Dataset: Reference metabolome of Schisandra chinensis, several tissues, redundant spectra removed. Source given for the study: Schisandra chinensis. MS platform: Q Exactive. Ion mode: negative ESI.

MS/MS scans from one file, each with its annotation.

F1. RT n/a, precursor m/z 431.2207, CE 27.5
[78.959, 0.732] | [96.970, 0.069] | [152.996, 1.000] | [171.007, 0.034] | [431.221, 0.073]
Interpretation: [M-H]- of LPA 18:3, C21H37O7P. Confidence 0.97.
Assigned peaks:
  431.221 C21H36O7P- precursor
  152.996 C3H6O5P-
  96.970 H2O4P-
  78.959 O3P-

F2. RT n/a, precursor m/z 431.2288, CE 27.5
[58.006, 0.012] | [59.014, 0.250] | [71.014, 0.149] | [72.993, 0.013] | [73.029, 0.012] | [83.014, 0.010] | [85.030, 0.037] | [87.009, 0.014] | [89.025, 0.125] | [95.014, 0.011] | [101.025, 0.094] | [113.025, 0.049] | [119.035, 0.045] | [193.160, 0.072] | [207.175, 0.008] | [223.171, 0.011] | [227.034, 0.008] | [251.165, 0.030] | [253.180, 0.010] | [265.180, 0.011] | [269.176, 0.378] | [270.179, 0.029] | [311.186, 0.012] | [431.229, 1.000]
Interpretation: Ion C21H35O9-, likely [M-H]- of C21H36O9; structure open. Confidence 0.99.
Assigned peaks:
  431.229 C21H35O9- precursor
  269.176 C15H25O4-
  251.165 C15H23O3-
  193.160 C13H21O-
  119.035 C4H7O4-
  113.025 C5H5O3-
  101.025 C4H5O3-
  89.025 C3H5O3-
  85.030 C4H5O2-
  71.014 C3H3O2-
  59.014 C2H3O2-

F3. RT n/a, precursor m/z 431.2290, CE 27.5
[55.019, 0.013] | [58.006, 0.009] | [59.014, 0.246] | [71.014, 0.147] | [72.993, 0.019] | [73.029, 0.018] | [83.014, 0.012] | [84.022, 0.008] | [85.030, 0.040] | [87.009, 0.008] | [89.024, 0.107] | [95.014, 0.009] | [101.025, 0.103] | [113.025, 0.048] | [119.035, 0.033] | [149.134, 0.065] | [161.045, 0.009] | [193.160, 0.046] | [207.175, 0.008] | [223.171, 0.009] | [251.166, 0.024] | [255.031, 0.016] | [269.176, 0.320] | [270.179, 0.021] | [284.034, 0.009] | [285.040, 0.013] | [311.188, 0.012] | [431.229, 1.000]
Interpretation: Ion C21H35O9-, likely [M-H]- of C21H36O9; structure open. Confidence 0.98.
Assigned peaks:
  431.229 C21H35O9- precursor
  269.176 C15H25O4-
  251.166 C15H23O3-
  193.160 C13H21O-
  149.134 C11H17-
  119.035 C4H7O4-
  113.025 C5H5O3-
  101.025 C4H5O3-
  89.024 C3H5O3-
  85.030 C4H5O2-
  73.029 C3H5O2-
  72.993 C2HO3-
  71.014 C3H3O2-
  59.014 C2H3O2-
  55.019 C3H3O-

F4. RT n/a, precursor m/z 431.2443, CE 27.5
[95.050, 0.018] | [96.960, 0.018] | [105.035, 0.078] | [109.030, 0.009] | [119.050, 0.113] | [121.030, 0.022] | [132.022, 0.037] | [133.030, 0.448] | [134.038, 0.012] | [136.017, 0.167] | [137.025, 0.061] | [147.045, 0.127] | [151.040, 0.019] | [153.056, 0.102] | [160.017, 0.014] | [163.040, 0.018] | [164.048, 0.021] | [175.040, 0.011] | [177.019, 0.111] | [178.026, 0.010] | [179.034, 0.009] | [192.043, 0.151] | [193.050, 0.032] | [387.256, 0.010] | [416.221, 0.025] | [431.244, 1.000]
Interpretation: Ion C25H35O6-, likely [M-H]- of C25H36O6; structure open. Confidence 0.98.
Chance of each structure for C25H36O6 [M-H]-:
  0.06 COc1cc(C=CC(=O)OCC=C(C)CCC=C(C)CCC(O)C(C)(C)O)ccc1O (in silico)
  0.04 COc1cc(C=CC(=O)OC2C(C(C)C)CCC3(C)C(O)CCC(C)(O)C23)ccc1O (in silico)
  0.90 something else
Assigned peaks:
  431.244 C25H35O6- precursor
  193.050 C10H9O4-
  192.043 C10H8O4-•
  177.019 C9H5O4-
  163.040 C9H7O3-
  153.056 C8H9O3-
  151.040 C8H7O3-
  147.045 C9H7O2-
  137.025 C7H5O3-
  136.017 C7H4O3-•
  133.030 C8H5O2-
  121.030 C7H5O2-
  119.050 C8H7O-
  105.035 C7H5O-
  95.050 C6H7O-

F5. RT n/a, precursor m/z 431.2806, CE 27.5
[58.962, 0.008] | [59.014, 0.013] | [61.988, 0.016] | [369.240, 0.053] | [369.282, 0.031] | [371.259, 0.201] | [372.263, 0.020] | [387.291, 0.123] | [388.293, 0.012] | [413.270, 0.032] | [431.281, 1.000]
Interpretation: The ion is C26H39O5-. Confidence 1.00.
Assigned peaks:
  431.281 C26H39O5- precursor
  413.270 C26H37O4- loss of H2O
  387.291 C25H39O3- loss of CO2
  371.259 C24H35O3- loss of C2H4O2
  59.014 C2H3O2-

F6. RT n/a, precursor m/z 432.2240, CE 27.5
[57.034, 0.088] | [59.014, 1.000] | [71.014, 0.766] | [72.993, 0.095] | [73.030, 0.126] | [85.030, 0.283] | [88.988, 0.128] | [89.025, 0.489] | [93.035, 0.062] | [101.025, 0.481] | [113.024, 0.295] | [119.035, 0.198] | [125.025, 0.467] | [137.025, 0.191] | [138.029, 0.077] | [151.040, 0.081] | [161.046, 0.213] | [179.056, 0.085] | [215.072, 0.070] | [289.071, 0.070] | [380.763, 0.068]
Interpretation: The ion is C20H34NO9-. Confidence 0.94.
Assigned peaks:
  215.072 C13H11O3-
  179.056 C6H11O6-
  161.046 C6H9O5-
  151.040 C8H7O3-
  137.025 C7H5O3-
  125.025 C6H5O3-
  119.035 C4H7O4-
  113.024 C5H5O3-
  101.025 C4H5O3-
  93.035 C6H5O-
  89.025 C3H5O3-
  88.988 C2HO4-
  85.030 C4H5O2-
  73.030 C3H5O2-
  72.993 C2HO3-
  71.014 C3H3O2-
  59.014 C2H3O2-
  57.034 C3H5O-

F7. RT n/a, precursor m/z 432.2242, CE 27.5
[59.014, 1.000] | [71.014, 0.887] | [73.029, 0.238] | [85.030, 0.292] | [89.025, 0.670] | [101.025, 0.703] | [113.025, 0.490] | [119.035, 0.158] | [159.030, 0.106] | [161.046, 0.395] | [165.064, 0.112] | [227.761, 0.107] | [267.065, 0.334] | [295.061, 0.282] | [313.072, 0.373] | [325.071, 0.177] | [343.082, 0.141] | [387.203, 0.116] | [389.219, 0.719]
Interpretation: The ion is C20H34NO9-. Confidence 0.94.
Assigned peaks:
  389.219 C19H33O8- loss of HNCO
  387.203 C19H31O8- loss of CH3NO
  161.046 C6H9O5-
  159.030 C6H7O5-
  119.035 C4H7O4-
  113.025 C5H5O3-
  101.025 C4H5O3-
  89.025 C3H5O3-
  85.030 C4H5O2-
  73.029 C3H5O2-
  71.014 C3H3O2-
  59.014 C2H3O2-

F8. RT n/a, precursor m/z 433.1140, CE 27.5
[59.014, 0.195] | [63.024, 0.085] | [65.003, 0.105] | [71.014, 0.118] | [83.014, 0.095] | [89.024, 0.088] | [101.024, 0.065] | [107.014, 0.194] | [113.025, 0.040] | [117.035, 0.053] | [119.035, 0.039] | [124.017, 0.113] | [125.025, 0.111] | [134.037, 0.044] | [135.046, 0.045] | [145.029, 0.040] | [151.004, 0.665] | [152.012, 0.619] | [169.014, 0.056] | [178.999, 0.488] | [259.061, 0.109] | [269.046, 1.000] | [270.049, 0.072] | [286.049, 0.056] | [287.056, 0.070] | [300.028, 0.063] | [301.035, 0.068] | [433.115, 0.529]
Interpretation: [M-H]- of C21H22O10. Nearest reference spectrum Engeletin, CC1OC(OC2C(=O)c3c(O)cc(O)cc3OC2c2ccc(O)cc2)C(O)C(O)C1O; the fit is partial, so an isomer is as likely. Class: Phenylpropanoids and polyketides / Flavonoids.
Assigned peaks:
  433.115 C21H21O10- precursor
  287.056 C15H11O6-
  269.046 C15H9O5-
  259.061 C14H11O5-
  169.014 C7H5O5-
  152.012 C7H4O4-•
  135.046 C8H7O2-
  125.025 C6H5O3-
  124.017 C6H4O3-•
  117.035 C8H5O-
  83.014 C4H3O2-
  65.003 C4HO-
  63.024 C5H3-
  59.014 C2H3O2-

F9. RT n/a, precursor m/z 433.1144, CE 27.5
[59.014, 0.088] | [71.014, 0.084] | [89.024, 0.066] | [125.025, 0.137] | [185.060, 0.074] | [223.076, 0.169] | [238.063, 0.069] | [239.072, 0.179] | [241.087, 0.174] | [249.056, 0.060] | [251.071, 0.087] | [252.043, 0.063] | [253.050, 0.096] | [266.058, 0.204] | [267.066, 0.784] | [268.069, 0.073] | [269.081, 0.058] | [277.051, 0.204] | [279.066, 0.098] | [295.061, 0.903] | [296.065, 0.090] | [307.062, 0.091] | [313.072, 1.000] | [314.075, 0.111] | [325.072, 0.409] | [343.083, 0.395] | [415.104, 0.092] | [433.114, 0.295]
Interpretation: Ion C21H21O10-, likely [M-H]- of C21H22O10; structure open. Confidence 0.99.
Assigned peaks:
  433.114 C21H21O10- precursor
  415.104 C21H19O9- loss of H2O
  343.083 C18H15O7- loss of C3H6O3
  325.072 C18H13O6-
  313.072 C17H13O6-
  307.062 C18H11O5-
  295.061 C17H11O5-
  279.066 C17H11O4-
  267.066 C16H11O4-
  266.058 C16H10O4-•
  253.050 C15H9O4-
  251.071 C16H11O3-
  249.056 C16H9O3-
  241.087 C15H13O3-
  239.072 C15H11O3-
  223.076 C15H11O2-
  185.060 C12H9O2-
  125.025 C6H5O3-
  89.024 C3H5O3-
  71.014 C3H3O2-
  59.014 C2H3O2-

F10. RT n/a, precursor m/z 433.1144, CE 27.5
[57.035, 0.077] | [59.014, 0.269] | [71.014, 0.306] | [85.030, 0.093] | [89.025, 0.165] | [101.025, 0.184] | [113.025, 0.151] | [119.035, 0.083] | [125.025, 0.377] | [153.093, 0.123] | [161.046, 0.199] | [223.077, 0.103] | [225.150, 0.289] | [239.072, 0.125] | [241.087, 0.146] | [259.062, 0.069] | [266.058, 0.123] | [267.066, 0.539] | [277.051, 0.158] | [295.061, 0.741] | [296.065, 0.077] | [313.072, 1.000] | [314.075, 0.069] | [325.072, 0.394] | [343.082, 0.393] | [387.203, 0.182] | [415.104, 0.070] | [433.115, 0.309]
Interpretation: Ion C21H21O10-, likely [M-H]- of C21H22O10; structure open. Confidence 0.98.
Assigned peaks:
  433.115 C21H21O10- precursor
  415.104 C21H19O9- loss of H2O
  343.082 C18H15O7- loss of C3H6O3
  325.072 C18H13O6-
  313.072 C17H13O6-
  295.061 C17H11O5-
  267.066 C16H11O4-
  266.058 C16H10O4-•
  259.062 C14H11O5-
  241.087 C15H13O3-
  239.072 C15H11O3-
  223.077 C15H11O2-
  161.046 C6H9O5-
  153.093 C9H13O2-
  125.025 C6H5O3-
  119.035 C4H7O4-
  113.025 C5H5O3-
  101.025 C4H5O3-
  89.025 C3H5O3-
  85.030 C4H5O2-
  71.014 C3H3O2-
  59.014 C2H3O2-
  57.035 C3H5O-

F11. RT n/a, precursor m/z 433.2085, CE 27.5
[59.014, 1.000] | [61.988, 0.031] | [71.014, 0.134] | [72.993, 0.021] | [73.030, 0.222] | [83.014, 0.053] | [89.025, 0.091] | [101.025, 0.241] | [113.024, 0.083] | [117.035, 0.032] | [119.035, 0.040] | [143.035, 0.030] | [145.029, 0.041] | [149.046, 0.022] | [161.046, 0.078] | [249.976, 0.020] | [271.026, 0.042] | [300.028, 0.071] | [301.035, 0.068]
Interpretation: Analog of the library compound (CC(=CCC(COC1OC(CO)C(O)C(O)C1O)C(C)C(=O)O)CC1CC(C)C(=O)O1); mass difference -12.0000, -C. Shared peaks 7, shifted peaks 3. So [M-H]- of C20H34O10. The formula is firmer than the structure.
Assigned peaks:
  143.035 C6H7O4-
  119.035 C4H7O4-
  113.024 C5H5O3-
  101.025 C4H5O3-
  89.025 C3H5O3-
  83.014 C4H3O2-
  73.030 C3H5O2-
  72.993 C2HO3-
  71.014 C3H3O2-
  59.014 C2H3O2-

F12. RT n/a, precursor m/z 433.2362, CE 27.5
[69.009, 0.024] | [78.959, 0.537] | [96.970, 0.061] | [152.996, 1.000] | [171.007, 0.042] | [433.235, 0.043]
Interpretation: Ion C21H38O7P-, likely [M-H]- of C21H39O7P; structure open. Likely class: Glycerophospholipids. Confidence 1.00.
Assigned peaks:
  433.235 C21H38O7P- precursor
  171.007 C3H8O6P-
  152.996 C3H6O5P-
  96.970 H2O4P-
  78.959 O3P-

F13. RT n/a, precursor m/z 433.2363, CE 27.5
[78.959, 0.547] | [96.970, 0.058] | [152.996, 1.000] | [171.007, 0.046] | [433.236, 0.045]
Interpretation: Ion C21H38O7P-, likely [M-H]- of C21H39O7P; structure open. Likely class: Glycerophospholipids. Confidence 1.00.
Assigned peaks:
  433.236 C21H38O7P- precursor
  171.007 C3H8O6P-
  152.996 C3H6O5P-
  96.970 H2O4P-
  78.959 O3P-

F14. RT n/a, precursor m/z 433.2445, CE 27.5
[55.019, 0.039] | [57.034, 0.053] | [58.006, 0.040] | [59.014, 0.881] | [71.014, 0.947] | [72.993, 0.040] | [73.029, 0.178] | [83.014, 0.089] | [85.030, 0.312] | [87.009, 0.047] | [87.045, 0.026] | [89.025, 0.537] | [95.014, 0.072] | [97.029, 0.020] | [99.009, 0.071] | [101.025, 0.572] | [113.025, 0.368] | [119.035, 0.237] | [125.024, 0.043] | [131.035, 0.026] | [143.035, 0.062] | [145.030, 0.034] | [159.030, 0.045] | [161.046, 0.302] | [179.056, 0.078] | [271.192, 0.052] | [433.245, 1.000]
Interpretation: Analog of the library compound (CC(O)C=CC1C(C)C(OC2OC(CO)C(O)C(O)C2O)C(O)CC1(C)C); mass difference +44.0262, +C2H4O. (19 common, 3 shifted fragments) So [M-H]- of C21H38O9. Treat the relationship as a lead only.
Assigned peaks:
  433.245 C21H37O9- precursor
  271.192 C15H27O4-
  161.046 C6H9O5-
  159.030 C6H7O5-
  143.035 C6H7O4-
  131.035 C5H7O4-
  125.024 C6H5O3-
  119.035 C4H7O4-
  113.025 C5H5O3-
  101.025 C4H5O3-
  99.009 C4H3O3-
  97.029 C5H5O2-
  95.014 C5H3O2-
  89.025 C3H5O3-
  87.009 C3H3O3-
  85.030 C4H5O2-
  83.014 C4H3O2-
  73.029 C3H5O2-
  72.993 C2HO3-
  71.014 C3H3O2-
  59.014 C2H3O2-
  57.034 C3H5O-
  55.019 C3H3O-

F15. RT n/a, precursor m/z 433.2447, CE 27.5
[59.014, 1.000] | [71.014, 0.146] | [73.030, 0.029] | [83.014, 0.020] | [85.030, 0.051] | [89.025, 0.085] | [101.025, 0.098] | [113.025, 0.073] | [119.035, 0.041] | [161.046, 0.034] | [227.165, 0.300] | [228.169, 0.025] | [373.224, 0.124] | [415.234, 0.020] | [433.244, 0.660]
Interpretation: The ion is C21H37O9-. Confidence 0.98.
Assigned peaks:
  433.244 C21H37O9- precursor
  373.224 C19H33O7- loss of C2H4O2
  227.165 C13H23O3-
  119.035 C4H7O4-
  113.025 C5H5O3-
  101.025 C4H5O3-
  89.025 C3H5O3-
  85.030 C4H5O2-
  71.014 C3H3O2-
  59.014 C2H3O2-

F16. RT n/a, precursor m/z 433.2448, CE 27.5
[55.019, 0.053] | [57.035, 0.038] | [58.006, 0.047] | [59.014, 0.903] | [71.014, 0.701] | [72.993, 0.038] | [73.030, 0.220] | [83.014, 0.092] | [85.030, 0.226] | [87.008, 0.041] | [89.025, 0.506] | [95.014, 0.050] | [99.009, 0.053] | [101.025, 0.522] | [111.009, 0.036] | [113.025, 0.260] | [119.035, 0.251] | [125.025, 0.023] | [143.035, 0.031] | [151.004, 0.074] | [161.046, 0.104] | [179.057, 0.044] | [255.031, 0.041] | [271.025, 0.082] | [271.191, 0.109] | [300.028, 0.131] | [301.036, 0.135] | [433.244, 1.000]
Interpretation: Level 3: related to the [M-H]- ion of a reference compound, CC(O)C=CC1C(C)C(OC2OC(CO)C(O)C(O)C2O)C(O)CC1(C)C, with +C2H4O (+44.0262 Da). 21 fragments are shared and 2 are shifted. Ion C21H37O9-, neutral C21H38O9. The formula is firmer than the structure.
Assigned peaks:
  433.244 C21H37O9- precursor
  271.191 C15H27O4-
  161.046 C6H9O5-
  143.035 C6H7O4-
  125.025 C6H5O3-
  119.035 C4H7O4-
  113.025 C5H5O3-
  101.025 C4H5O3-
  99.009 C4H3O3-
  95.014 C5H3O2-
  89.025 C3H5O3-
  87.008 C3H3O3-
  85.030 C4H5O2-
  83.014 C4H3O2-
  73.030 C3H5O2-
  72.993 C2HO3-
  71.014 C3H3O2-
  59.014 C2H3O2-
  57.035 C3H5O-
  55.019 C3H3O-

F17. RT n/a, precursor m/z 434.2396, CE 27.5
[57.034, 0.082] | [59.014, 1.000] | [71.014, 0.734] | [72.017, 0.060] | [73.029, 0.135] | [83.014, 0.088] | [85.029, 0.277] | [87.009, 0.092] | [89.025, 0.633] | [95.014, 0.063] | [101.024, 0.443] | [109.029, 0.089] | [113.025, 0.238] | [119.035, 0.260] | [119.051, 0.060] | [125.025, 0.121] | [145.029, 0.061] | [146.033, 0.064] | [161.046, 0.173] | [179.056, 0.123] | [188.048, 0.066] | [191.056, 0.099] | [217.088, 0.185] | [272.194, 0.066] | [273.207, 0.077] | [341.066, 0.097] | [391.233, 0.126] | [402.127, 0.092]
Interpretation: Tentative composition C20H36NO9-. Confidence 0.79.
Assigned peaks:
  391.233 C19H35O8- loss of HNCO
  273.207 C15H29O4-
  217.088 C13H13O3-
  191.056 C7H11O6-
  179.056 C6H11O6-
  161.046 C6H9O5-
  145.029 C9H5O2-
  125.025 C6H5O3-
  119.051 C8H7O-
  119.035 C4H7O4-
  113.025 C5H5O3-
  109.029 C6H5O2-
  101.024 C4H5O3-
  95.014 C5H3O2-
  89.025 C3H5O3-
  87.009 C3H3O3-
  85.029 C4H5O2-
  83.014 C4H3O2-
  73.029 C3H5O2-
  71.014 C3H3O2-
  59.014 C2H3O2-
  57.034 C3H5O-

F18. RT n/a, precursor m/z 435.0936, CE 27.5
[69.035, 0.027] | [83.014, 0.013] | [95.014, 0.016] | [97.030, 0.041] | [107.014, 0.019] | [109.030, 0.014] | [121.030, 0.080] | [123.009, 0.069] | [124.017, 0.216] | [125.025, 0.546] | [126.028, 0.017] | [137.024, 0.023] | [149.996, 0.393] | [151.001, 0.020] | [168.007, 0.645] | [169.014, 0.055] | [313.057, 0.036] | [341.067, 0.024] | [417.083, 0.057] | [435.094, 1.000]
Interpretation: Ion C20H19O11-, likely [M-H]- of C20H20O11; structure open. Confidence 0.99.
Assigned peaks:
  435.094 C20H19O11- precursor
  417.083 C20H17O10- loss of H2O
  313.057 C13H13O9-
  169.014 C7H5O5-
  168.007 C7H4O5-•
  125.025 C6H5O3-
  124.017 C6H4O3-•
  121.030 C7H5O2-
  97.030 C5H5O2-
  69.035 C4H5O-

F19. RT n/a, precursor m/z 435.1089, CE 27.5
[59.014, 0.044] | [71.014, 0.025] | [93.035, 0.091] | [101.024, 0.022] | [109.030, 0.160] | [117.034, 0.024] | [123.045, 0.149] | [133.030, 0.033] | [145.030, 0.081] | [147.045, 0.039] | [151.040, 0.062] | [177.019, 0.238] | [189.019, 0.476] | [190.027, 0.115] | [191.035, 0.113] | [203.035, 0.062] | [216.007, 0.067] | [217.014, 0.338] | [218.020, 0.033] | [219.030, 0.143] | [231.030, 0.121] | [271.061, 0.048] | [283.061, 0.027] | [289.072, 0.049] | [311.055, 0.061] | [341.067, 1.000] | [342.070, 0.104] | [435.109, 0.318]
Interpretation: Ion C24H19O8-, likely [M-H]- of C24H20O8; structure open. Likely class: Flavonoids. Confidence 1.00.
Chance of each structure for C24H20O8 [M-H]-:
  0.09 O=C1CC(c2ccc(O)cc2)c2c(O)cc3c(c2O1)CC(O)C(c1ccc(O)c(O)c1)O3 (in silico)
  0.08 O=C1CC(c2ccc(O)cc2)c2c(cc(O)c3c2OC(c2ccc(O)c(O)c2)C(O)C3)O1
  0.83 something else
Assigned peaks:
  435.109 C24H19O8- precursor
  341.067 C18H13O7- loss of C6H6O
  289.072 C15H13O6-
  271.061 C15H11O5-
  231.030 C12H7O5-
  219.030 C11H7O5-
  203.035 C11H7O4-
  191.035 C10H7O4-
  190.027 C10H6O4-•
  177.019 C9H5O4-
  151.040 C8H7O3-
  145.030 C9H5O2-
  123.045 C7H7O2-
  109.030 C6H5O2-
  93.035 C6H5O-
  59.014 C2H3O2-

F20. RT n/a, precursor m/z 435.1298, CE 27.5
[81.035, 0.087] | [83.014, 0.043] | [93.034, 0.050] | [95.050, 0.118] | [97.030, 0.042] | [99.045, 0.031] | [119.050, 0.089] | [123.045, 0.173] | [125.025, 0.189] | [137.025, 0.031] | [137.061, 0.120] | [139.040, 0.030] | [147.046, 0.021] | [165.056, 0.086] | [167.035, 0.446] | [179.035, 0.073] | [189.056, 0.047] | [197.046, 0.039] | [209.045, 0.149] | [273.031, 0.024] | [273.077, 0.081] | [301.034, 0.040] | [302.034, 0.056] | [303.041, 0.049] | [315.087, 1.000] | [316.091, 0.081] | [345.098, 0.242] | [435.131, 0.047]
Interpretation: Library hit: Nothofagin; C21H24O10; [M-H]-; O=C(CCc1ccc(O)cc1)c1c(O)cc(O)c(C2OC(CO)C(O)C(O)C2O)c1O. Class: Phenylpropanoids and polyketides > Linear 1,3-diarylpropanoids.
Assigned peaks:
  435.131 C21H23O10- precursor
  345.098 C18H17O7- loss of C3H6O3
  315.087 C17H15O6-
  273.077 C15H13O5- from *c1c(O)cc(O)c(C(=O)CCc2ccc(O)cc2)c1O
  209.045 C10H9O5-
  197.046 C9H9O5-
  189.056 C11H9O3-
  179.035 C9H7O4-
  167.035 C8H7O4-
  165.056 C9H9O3-
  147.046 C9H7O2- from *C(=O)CCc1ccc(O)cc1
  139.040 C7H7O3-
  137.061 C8H9O2-
  137.025 C7H5O3-
  125.025 C6H5O3-
  123.045 C7H7O2-
  119.050 C8H7O- from *CCc1ccc(O)cc1
  99.045 C5H7O2-
  97.030 C5H5O2-
  95.050 C6H7O-
  93.034 C6H5O- from *c1ccc(O)cc1
  83.014 C4H3O2-
  81.035 C5H5O-
